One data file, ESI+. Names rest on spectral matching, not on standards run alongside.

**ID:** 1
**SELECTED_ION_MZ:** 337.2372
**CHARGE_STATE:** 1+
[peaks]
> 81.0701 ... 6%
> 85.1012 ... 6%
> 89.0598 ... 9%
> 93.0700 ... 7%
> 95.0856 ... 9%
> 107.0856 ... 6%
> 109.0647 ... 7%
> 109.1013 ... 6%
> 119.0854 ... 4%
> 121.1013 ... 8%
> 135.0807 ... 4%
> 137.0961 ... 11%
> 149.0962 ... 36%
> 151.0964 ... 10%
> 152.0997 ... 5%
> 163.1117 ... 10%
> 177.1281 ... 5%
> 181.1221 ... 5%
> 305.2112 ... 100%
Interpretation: Likely formula C20H32O4 ([M+H]+, ion C20H33O4+). Retention time: 10.8 min.
Assigned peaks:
  81.0701 = C6H9+
  85.1012 = C6H13+
  93.0700 = C7H9+
  95.0856 = C7H11+
  107.0856 = C8H11+
  109.0647 = C7H9O+
  109.1013 = C8H13+
  119.0854 = C9H11+
  121.1013 = C9H13+
  135.0807 = C9H11O+
  137.0961 = C9H13O+
  149.0962 = C10H13O+
  151.0964 = C6H15O4+
  163.1117 = C11H15O+
  177.1281 = C12H17O+
  181.1221 = C11H17O2+
  305.2112 = C19H29O3+ (loss of CH4O)

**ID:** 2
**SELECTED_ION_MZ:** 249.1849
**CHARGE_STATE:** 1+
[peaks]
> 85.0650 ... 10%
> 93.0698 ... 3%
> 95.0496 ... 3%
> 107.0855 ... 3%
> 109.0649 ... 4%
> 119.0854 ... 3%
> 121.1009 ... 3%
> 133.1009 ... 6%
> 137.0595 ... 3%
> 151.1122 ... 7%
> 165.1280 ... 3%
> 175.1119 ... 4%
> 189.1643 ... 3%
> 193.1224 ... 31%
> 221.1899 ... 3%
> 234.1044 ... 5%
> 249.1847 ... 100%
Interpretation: Composition C16H25O2+; not identified further. Retention time: 10.7 min.
Assigned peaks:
  85.0650 = C5H9O+
  93.0698 = C7H9+
  95.0496 = C6H7O+
  107.0855 = C8H11+
  109.0649 = C7H9O+
  119.0854 = C9H11+
  121.1009 = C9H13+
  133.1009 = C10H13+
  137.0595 = C8H9O2+
  151.1122 = C10H15O+ (loss of C6H10O)
  165.1280 = C11H17O+ (loss of C5H8O)
  175.1119 = C12H15O+ (loss of C4H10O)
  189.1643 = C14H21+ (loss of C2H4O2)
  193.1224 = C12H17O2+ (loss of C4H8)
  221.1899 = C15H25O+ (loss of CO)
  249.1847 = precursor

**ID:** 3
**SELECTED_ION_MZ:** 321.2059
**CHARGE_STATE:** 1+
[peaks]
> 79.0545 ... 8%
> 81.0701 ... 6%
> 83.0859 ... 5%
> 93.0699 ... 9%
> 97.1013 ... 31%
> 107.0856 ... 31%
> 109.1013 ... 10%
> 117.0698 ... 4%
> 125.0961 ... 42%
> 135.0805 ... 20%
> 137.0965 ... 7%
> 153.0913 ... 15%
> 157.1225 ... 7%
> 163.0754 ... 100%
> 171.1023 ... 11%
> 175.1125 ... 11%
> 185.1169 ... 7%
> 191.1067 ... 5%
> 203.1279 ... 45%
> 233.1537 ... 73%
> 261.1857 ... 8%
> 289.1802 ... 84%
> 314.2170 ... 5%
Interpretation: Likely formula C19H28O4 ([M+H]+, ion C19H29O4+). Retention time: 10.8 min.
Assigned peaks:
  79.0545 = C6H7+
  81.0701 = C6H9+
  83.0859 = C6H11+
  93.0699 = C7H9+
  97.1013 = C7H13+
  107.0856 = C8H11+
  109.1013 = C8H13+
  117.0698 = C9H9+
  125.0961 = C8H13O+
  135.0805 = C9H11O+
  137.0965 = C9H13O+
  153.0913 = C9H13O2+
  157.1225 = C9H17O2+
  163.0754 = C10H11O2+
  171.1023 = C9H15O3+
  175.1125 = C12H15O+
  185.1169 = C10H17O3+
  191.1067 = C12H15O2+
  203.1279 = C10H19O4+
  233.1537 = C15H21O2+ (loss of C4H8O2)
  261.1857 = C17H25O2+ (loss of C2H4O2)
  289.1802 = C18H25O3+ (loss of CH4O)

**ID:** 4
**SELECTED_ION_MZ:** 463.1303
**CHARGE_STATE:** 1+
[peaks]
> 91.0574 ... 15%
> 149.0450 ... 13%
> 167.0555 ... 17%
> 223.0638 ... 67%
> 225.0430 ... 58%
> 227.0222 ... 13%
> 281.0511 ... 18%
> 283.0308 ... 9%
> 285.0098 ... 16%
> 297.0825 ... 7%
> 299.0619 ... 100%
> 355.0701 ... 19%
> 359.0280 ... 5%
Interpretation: [M+H-2H2O]+ of C23H25F3N2O5S; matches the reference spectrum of CC1CN(c2ccc(OC(F)(F)F)cc2)CC(C)N1S(=O)(=O)c1cccc2c1CC(C(=O)O)C2. Retention time: 10.8 min.
Assigned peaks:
  91.0574 = C4H11S+
  297.0825 = C20H10FN2+
  299.0619 = C16H13NO3S+•
  355.0701 = C19H10F3N2O2+

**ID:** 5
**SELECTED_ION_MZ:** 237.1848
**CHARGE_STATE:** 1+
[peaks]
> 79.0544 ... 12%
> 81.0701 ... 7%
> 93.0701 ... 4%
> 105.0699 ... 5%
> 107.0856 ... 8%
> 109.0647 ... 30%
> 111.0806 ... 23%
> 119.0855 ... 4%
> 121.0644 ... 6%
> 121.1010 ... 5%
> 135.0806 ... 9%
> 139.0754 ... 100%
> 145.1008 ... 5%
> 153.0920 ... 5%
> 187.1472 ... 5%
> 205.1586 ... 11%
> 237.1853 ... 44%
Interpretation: Composition C15H25O2+; not identified further. Retention time: 10.8 min.
Assigned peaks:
  79.0544 = C6H7+
  81.0701 = C6H9+
  93.0701 = C7H9+
  105.0699 = C8H9+
  107.0856 = C8H11+
  109.0647 = C7H9O+
  111.0806 = C7H11O+
  119.0855 = C9H11+
  121.0644 = C8H9O+
  121.1010 = C9H13+
  135.0806 = C9H11O+
  139.0754 = C8H11O2+ (loss of C7H14)
  153.0920 = C9H13O2+ (loss of C6H12)
  205.1586 = C14H21O+ (loss of CH4O)
  237.1853 = precursor

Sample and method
Source given for the study: Ocean Environmental Samples
MS platform: Q Exactive
This injection: method: Q Exactive LC-MS
Dataset: 220420 PlumesBlooms EnvMetabOrbi
MassIVE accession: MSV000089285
